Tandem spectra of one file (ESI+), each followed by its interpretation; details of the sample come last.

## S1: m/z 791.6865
strong (>30%): 132.102 [C6H14NO2+] 86.097 [C5H12N+]
medium (5-30%): 396.346 350.341 [C23H44NO+]
weak (<5%): 545.648 512.320 331.305 299.770 177.021 116.925 102.082 83.086
Assignment: The ion is C48H91N2O6+. Elutes at 506 s.

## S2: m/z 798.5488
strong (>30%): 538.519 [C34H68NO3+]
medium (5-30%): 520.508 [C34H66NO2+] 326.306 [C20H40NO2+] 312.289 [C19H38NO2+] 308.295 [C20H38NO+] 294.277 266.284 [C18H36N+] 252.268 [C17H34N+] 109.101 [C8H13+] 95.085 [C7H11+] 84.045 [C4H6NO+] 83.086 [C6H11+] 81.070 [C6H9+] 69.070 [C5H9+] 67.055 [C5H7+] 60.045 [C2H6NO+] 57.070 [C4H9+]
weak (<5%): 735.009 566.889 539.519 520.578 270.278 159.901 123.117 97.101 [C7H13+] 85.101 71.086 67.011 55.055
Assignment: Ion C40H81NO12P+, likely [M+H]+ of C40H80NO12P; structure open. Elutes at 435 s.

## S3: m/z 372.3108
strong (>30%): 340.285 [C20H38NO3+ (CH4O lost)] 322.274 [C20H36NO2+ (CH6O2 lost)] 62.060 [C2H8NO+]
medium (5-30%): 354.300 [C21H40NO3+ (H2O lost)] 92.071 [C3H10NO2+]
weak (<5%): 361.726 355.284 354.340 216.184 165.036 163.149 161.133 149.132 135.117 133.100 121.101 109.102 100.076 [C5H10NO+] 97.102 95.085 93.070 85.102 83.086 81.874 81.070 [C6H9+] 74.060 69.070 67.055 [C5H7+] 55.055
Assignment: The ion is C21H42NO4+. Elutes at 402 s.

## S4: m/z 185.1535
strong (>30%): 153.127 [C10H17O+ (CH4O lost)] 135.117 107.085 [C8H11+ (C3H10O2 lost)] 97.065 [C6H9O+ (C5H12O lost)] 69.070 [C5H9+ (C6H12O2 lost)]
medium (5-30%): 111.117 [C8H15+ (C3H6O2 lost)] 111.080 [C7H11O+ (C4H10O lost)] 109.101 [C8H13+ (C3H8O2 lost)] 95.085 [C7H11+ (C4H10O2 lost)] 93.070 [C7H9+ (C4H12O2 lost)] 83.086 [C6H11+ (C5H10O2 lost)] 83.049 [C5H7O+ (C6H14O lost)] 81.070 [C6H9+ (C5H12O2 lost)] 79.054 [C6H7+ (C5H14O2 lost)] 71.049 [C4H7O+ (C7H14O lost)] 67.055 [C5H7+ (C6H14O2 lost)] 57.070 [C4H9+ (C7H12O2 lost)] 57.034 [C3H5O+ (C8H16O lost)] 55.055 [C4H7+ (C7H14O2 lost)]
weak (<5%): 185.154 [C11H21O2+ (precursor)] 129.091 125.132 115.075 101.059 97.101 85.065 73.065 71.086 69.034 59.050
Assignment: The ion is C11H21O2+. Elutes at 481 s.

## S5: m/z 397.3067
strong (>30%): 133.061 [C4H9N2O3+] 88.039 [C3H6NO2+] 87.055 [C3H7N2O+]
medium (5-30%): 380.279 351.345 135.117 121.101 109.101 [C8H13+] 97.101 [C7H13+] 95.086 [C7H11+] 83.086 [C6H11+] 81.070 [C6H9+] 71.086 [C5H11+] 69.070 [C5H9+]
weak (<5%): 397.312 352.284 265.253 201.164 159.117 149.132 [C11H17+] 133.101 121.065 116.034 [C4H6NO3+] 113.000 111.117 [C8H15+] 107.085 [C8H11+] 98.984 93.070 [C7H9+] 90.055 85.101 [C6H13+] 75.044 74.024 [C2H4NO2+] 70.065 [C4H8N+] 70.029 [C3H4NO+] 67.054 [C5H7+] 57.070 [C4H9+]
Assignment: [M+H]+ of FA 18:1 amide of asparagine, C22H40N2O4; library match, given at the level the spectrum supports. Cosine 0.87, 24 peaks. Elutes at 416 s.

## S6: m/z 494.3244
strong (>30%): 339.289 [C21H39O3+ (C3H10NO4P lost)] 58.066 [C3H8N+]
medium (5-30%): 340.293 155.010 [C3H8O5P+] 95.086 [C7H11+] 76.076 [C3H10NO+]
weak (<5%): 494.326 [C24H49NO7P+ (precursor)] 476.278 135.117 123.117 121.101 111.117 109.101 98.984 97.101 93.070 83.086 81.070 69.070 [C5H9+] 67.055 57.070 57.034 56.050 55.055
Assignment: Ion C24H49NO7P+, likely [M+H]+ of C24H48NO7P; structure open. Elutes at 387 s.
Candidates for C24H48NO7P [M+H]+, with the chance of each: 16% CCCCCCCCC=CCCCCCCCC(=O)OCC(O)COP(=O)(O)OCCNC (in silico); 7% CCCCCCCCC=CCCCCCCCC(=O)OC(CO)COP(=O)(O)OCCNC (in silico); 77% none of these

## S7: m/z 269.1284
strong (>30%): 239.118 [C15H15N2O+ (CH2O lost)] 228.115 [C15H16O2+•] 209.107 [C14H13N2+ (C2H4O2 lost)]
medium (5-30%): 251.118 [C16H15N2O+ (H2O lost)] 237.222 237.121 230.113 229.123 [C15H17O2+ (CN2 lost)] 219.210 218.113 216.115 [C14H16O2+•] 163.148 149.133 139.112 137.133 135.117 123.117 121.101 111.117 111.080 [C7H11O+ (C9H6N2O lost)] 109.101 [C8H13+ (C8H4N2O2 lost)] 107.086 [C8H11+ (C8H6N2O2 lost)] 97.101 97.065 [C6H9O+ (C10H8N2O lost)] 95.085 [C7H11+ (C9H6N2O2 lost)] 93.070 [C7H9+ (C9H8N2O2 lost)] 85.101 83.086 [C6H11+ (C10H6N2O2 lost)] 81.070 [C6H9+ (C10H8N2O2 lost)] 71.086 [C5H11+ (C11H6N2O2 lost)] 69.070 [C5H9+] 67.054 [C5H7+] 57.070 [C4H9+] 55.055 [C4H7+]
weak (<5%): 220.098 203.107 [C13H15O2+ (C3H2N2 lost)]
Assignment: Tentative composition C16H17N2O2+. Elutes at 431 s.

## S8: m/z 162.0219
strong (>30%): 162.022 [C5H8NO3S+ (precursor)] 120.995 [C3H5O3S+ (C2H3N lost)] 120.011 [C3H6NO2S+ (C2H2O lost)] 116.016 [C4H6NOS+ (CH2O2 lost)] 74.006 [C2H4NS+ (C3H4O3 lost)]
medium (5-30%): 92.016 [C2H6NOS+ (C3H2O2 lost)] 74.990 [C2H3OS+ (C3H5NO2 lost)] 74.024 [C2H4NO2+ (C3H4OS lost)] 73.029 [C3H5O2+ (C2H3NOS lost)] 68.050 [C4H6N+ (CH2O3S lost)]
weak (<5%): 134.104 120.089 112.039 111.968 106.073 105.070 102.985 [C3H3O2S+ (C2H5NO lost)] 92.058 88.039 55.018 [C3H3O+ (C2H5NO2S lost)]
Assignment: The ion is C5H8NO3S+. Elutes at 403 s.

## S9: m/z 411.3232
strong (>30%): 147.076 [C5H11N2O3+] 130.050 [C5H8NO3+] 129.066 [C5H9N2O2+]
medium (5-30%): 411.326 [C23H43N2O4+ (precursor)] 265.252 [C18H33O+ (C5H10N2O3 lost)] 135.117 121.101 109.101 [C8H13+] 101.071 [C4H9N2O+] 95.085 [C7H11+] 84.044 [C4H6NO+] 83.086 [C6H11+] 83.061 [C4H7N2+] 81.070 [C6H9+] 69.070 [C5H9+]
weak (<5%): 393.317 393.275 282.280 171.116 159.117 151.075 [C9H11O2+] 149.132 147.117 133.101 123.117 119.086 111.117 107.086 102.055 97.101 [C7H13+] 93.070 86.096 71.086 67.055 57.070 55.055
Assignment: Ion C23H43N2O4+, likely [M+H]+ of C23H42N2O4; structure open. Elutes at 414 s.

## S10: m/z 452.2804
strong (>30%): 452.281 [C23H43NNaO4S+ (precursor)] 388.282 [C22H39NNaO3+ (CH4OS lost)]
medium (5-30%): 188.035 124.037 [C4H7NNaO2+]
weak (<5%): 434.341 434.272 404.272 361.259 321.239 [C18H34NaO3+ (C5H9NOS lost)] 304.263 304.190 290.176 276.157 [C14H23NNaO3+ (C9H20OS lost)] 263.150 262.140 239.775 208.094 196.060 172.040 155.010 152.997 152.032 [C5H7NNaO3+] 139.024 135.117 121.101 113.126 96.006 [C2H3NNaO2+] 95.085 93.071 83.085 81.070 78.031 74.930 58.066
Assignment: Ion C23H43NNaO4S+, likely [M+Na]+ of C23H43NO4S; structure open. Elutes at 418 s.

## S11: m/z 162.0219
strong (>30%): 162.022 [C5H8NO3S+ (precursor)] 120.995 [C3H5O3S+ (C2H3N lost)] 116.016 [C4H6NOS+ (CH2O2 lost)]
medium (5-30%): 120.011 [C3H6NO2S+ (C2H2O lost)] 102.985 [C3H3O2S+ (C2H5NO lost)] 92.016 [C2H6NOS+ (C3H2O2 lost)] 74.990 [C2H3OS+ (C3H5NO2 lost)] 74.024 [C2H4NO2+ (C3H4OS lost)] 74.006 [C2H4NS+ (C3H4O3 lost)] 73.029 [C3H5O2+ (C2H3NOS lost)] 68.050 [C4H6N+ (CH2O3S lost)]
weak (<5%): 88.039 55.018
Assignment: The ion is C5H8NO3S+. Class: Carboxylic acids and derivatives. Elutes at 512 s.

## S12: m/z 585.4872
strong (>30%): 585.489 [C38H65O4+ (precursor)] 133.101 [C10H13+] 119.085 [C9H11+] 95.086 [C7H11+] 81.070 [C6H9+] 67.055 [C5H7+]
medium (5-30%): 553.467 521.432 266.175 201.164 [C15H21+] 199.148 [C15H19+] 187.148 [C14H19+] 175.148 [C13H19+] 173.132 [C13H17+] 161.132 [C12H17+] 159.117 [C12H15+] 157.102 [C12H13+] 147.117 [C11H15+] 145.102 [C11H13+] 144.066 137.133 [C10H17+] 135.117 131.085 [C10H11+] 126.055 125.096 [C8H13O+] 123.117 [C9H15+] 121.101 109.101 [C8H13+] 107.086 [C8H11+] 105.070 [C8H9+] 97.101 [C7H13+] 93.070 [C7H9+] 83.086 [C6H11+] 79.055 [C6H7+] 69.070 [C5H9+] 55.055 [C4H7+]
Assignment: The ion is C38H65O4+. Elutes at 441 s.

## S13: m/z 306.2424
strong (>30%): 306.243 [C19H32NO2+ (precursor)] 81.070 [C6H9+] 69.070 [C5H9+] 67.055 [C5H7+]
medium (5-30%): 147.117 [C11H15+ (C8H17NO2 lost)] 136.112 [C9H14N+ (C10H18O2 lost)] 119.086 [C9H11+ (C10H21NO2 lost)] 110.096 [C7H12N+ (C12H20O2 lost)] 95.086 [C7H11+] 93.070 [C7H9+] 83.086 [C6H11+] 79.054 [C6H7+] 55.055 [C4H7+]
weak (<5%): 274.217 222.185 208.170 196.133 192.824 165.127 164.107 [C10H14NO+ (C9H18O lost)] 156.102 150.136 138.091 [C8H12NO+ (C11H20O lost)] 137.096 136.076 135.117 123.117 [C9H15+ (C10H17NO2 lost)] 121.101 109.101 [C8H13+ (C11H19NO2 lost)] 107.085 [C8H11+ (C11H21NO2 lost)] 105.070 [C8H9+] 98.060 97.101 [C7H13+] 97.065 [C6H9O+] 91.054 [C7H7+] 80.050 [C5H6N+]
Assignment: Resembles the [M+H]+ spectrum of FA 18:4 (m/z 277.2162); the precursor differs by +CH3N. Formula C19H31NO2, [M+H]+. Treat the relationship as a lead only. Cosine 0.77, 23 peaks. Elutes at 436 s.

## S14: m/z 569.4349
strong (>30%): 569.435 [C40H57O2+ (precursor)] 221.153 207.138 175.148 [C13H19+] 173.132 [C13H17+] 171.117 [C13H15+] 165.091 159.117 [C12H15+] 157.101 [C12H13+] 151.075 147.117 [C11H15+] 145.101 [C11H13+] 135.117 133.101 [C10H13+] 121.101 119.085 [C9H11+] 109.101 [C8H13+] 107.086 [C8H11+] 105.070 [C8H9+] 95.086 [C7H11+] 93.070 [C7H9+] 81.070
medium (5-30%): 203.143 201.164 [C15H21+] 199.148 [C15H19+] 197.133 [C15H17+] 187.148 [C14H19+] 185.132 [C14H17+] 161.132 [C12H17+] 147.080 143.086 [C11H11+] 131.086 [C10H11+] 123.117 123.080 69.070 67.055
Assignment: [M+H]+ of C40H56O2. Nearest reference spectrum Zeaxanthin, CC(C=CC=C(C)C=CC1=C(C)CC(O)CC1(C)C)=CC=CC=C(C)C=CC=C(C)C=CC1=C(C)CC(O)CC1(C)C; the fit is partial, so an isomer is as likely. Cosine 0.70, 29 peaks. Elutes at 490 s.

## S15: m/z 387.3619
strong (>30%): 163.148 [C12H19+] 149.132 [C11H17+] 135.117 121.101 109.101 [C8H13+] 107.085 [C8H11+] 95.085 [C7H11+] 81.070 [C6H9+]
medium (5-30%): 369.351 [C27H45+ (H2O lost)] 323.273 245.227 223.170 217.194 [C16H25+ (C11H22O lost)] 203.179 [C15H23+ (C12H24O lost)] 191.179 189.163 [C14H21+ (C13H26O lost)] 187.149 [C14H19+] 177.164 [C13H21+] 177.128 175.148 [C13H19+] 161.133 [C12H17+] 159.116 [C12H15+] 147.117 [C11H15+] 133.101 [C10H13+] 123.117 [C9H15+] 111.117 [C8H15+] 105.070 [C8H9+] 101.060 99.081 [C6H11O+] 97.101 [C7H13+] 93.070 [C7H9+] 85.065 83.086 [C6H11+] 69.070 [C5H9+] 67.055 [C5H7+] 55.055 [C4H7+]
Assignment: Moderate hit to Cholestan-3-One, C1CC(C(C)CCCC(C)C)C2(C)CCC3C(CCC4CC(=O)CCC43C)C12; C27H46O as [M+H]+. The formula is firmer than the structure. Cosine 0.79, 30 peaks. Elutes at 500 s.

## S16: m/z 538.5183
strong (>30%): 538.519 [C34H68NO3+ (precursor)] 326.305 [C20H40NO2+]
medium (5-30%): 520.506 308.294 [C20H38NO+] 284.295 [C18H38NO+] 266.283 [C18H36N+] 109.101 [C8H13+] 97.101 [C7H13+] 95.085 [C7H11+] 84.045 [C4H6NO+] 83.086 [C6H11+] 81.070 [C6H9+] 69.070 [C5H9+] 67.055 [C5H7+] 60.045 [C2H6NO+] 57.070 [C4H9+] 55.055 [C4H7+]
weak (<5%): 477.342 455.352 312.287 294.281 254.248 [C16H32NO+] 243.086 212.240 145.085 [C7H13O3+] 123.117 [C9H15+] 111.117 [C8H15+] 85.101 [C6H13+] 71.086 [C5H11+] 67.925 56.050 [C3H6N+]
Assignment: The ion is C34H68NO3+. Elutes at 457 s.

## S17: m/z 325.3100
strong (>30%): 293.283 [C20H37O+ (CH4O lost)] 275.273 [C20H35+ (CH6O2 lost)] 163.148 [C12H19+ (C9H22O2 lost)] 149.133 [C11H17+ (C10H24O2 lost)] 135.117 123.117 [C9H15+] 121.101 111.117 [C8H15+] 111.080 [C7H11O+] 109.101 [C8H13+] 107.085 [C8H11+] 97.101 [C7H13+] 97.065 [C6H9O+] 95.085 [C7H11+] 93.070 [C7H9+] 85.101 [C6H13+] 83.086 [C6H11+] 81.070 [C6H9+] 71.086 [C5H11+] 69.070 [C5H9+] 67.054 [C5H7+] 57.070 [C4H9+] 55.055 [C4H7+]
medium (5-30%): 205.194 195.174 [C13H23O+ (C8H18O lost)] 191.179 177.163 [C13H21+ (C8H20O2 lost)] 159.117 153.127 [C10H17O+ (C11H24O lost)] 139.112 [C9H15O+ (C12H26O lost)] 137.132 [C10H17+ (C11H24O2 lost)] 129.091 [C7H13O2+ (C14H28 lost)] 125.132 [C9H17+] 125.096 [C8H13O+] 83.049 [C5H7O+] 79.054 [C6H7+]
Assignment: The ion is C21H41O2+. Elutes at 517 s.

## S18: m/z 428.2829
strong (>30%): 364.285 [C22H38NO3+ (CH4OS lost)] 166.053 [C5H12NO3S+] 74.024 [C2H4NO2+] 56.050 [C3H6N+]
medium (5-30%): 318.279 [C21H36NO+ (C2H6O3S lost)] 149.027 [C5H9O3S+] 102.055 [C4H8NO2+] 75.027 [C3H7S+]
weak (<5%): 428.284 [C23H42NO4S+ (precursor)] 410.271 290.249 175.148 149.132 148.043 135.117 133.101 131.016 123.117 121.101 120.081 120.048 119.085 109.101 107.086 97.101 95.086 [C7H11+] 93.070 81.070 74.060 69.070 67.055 58.066
Assignment: Ion C23H42NO4S+, likely [M+H]+ of C23H41NO4S; structure open. Elutes at 391 s.

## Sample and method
Source given for the study: environmental samples
Mass spectrometer: Q Exactive
Study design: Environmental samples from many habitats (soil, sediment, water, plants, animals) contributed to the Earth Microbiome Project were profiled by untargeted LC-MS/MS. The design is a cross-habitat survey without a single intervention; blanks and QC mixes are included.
Method: C18 reversed-phase, positive mode, Q Exactive DDA
Study: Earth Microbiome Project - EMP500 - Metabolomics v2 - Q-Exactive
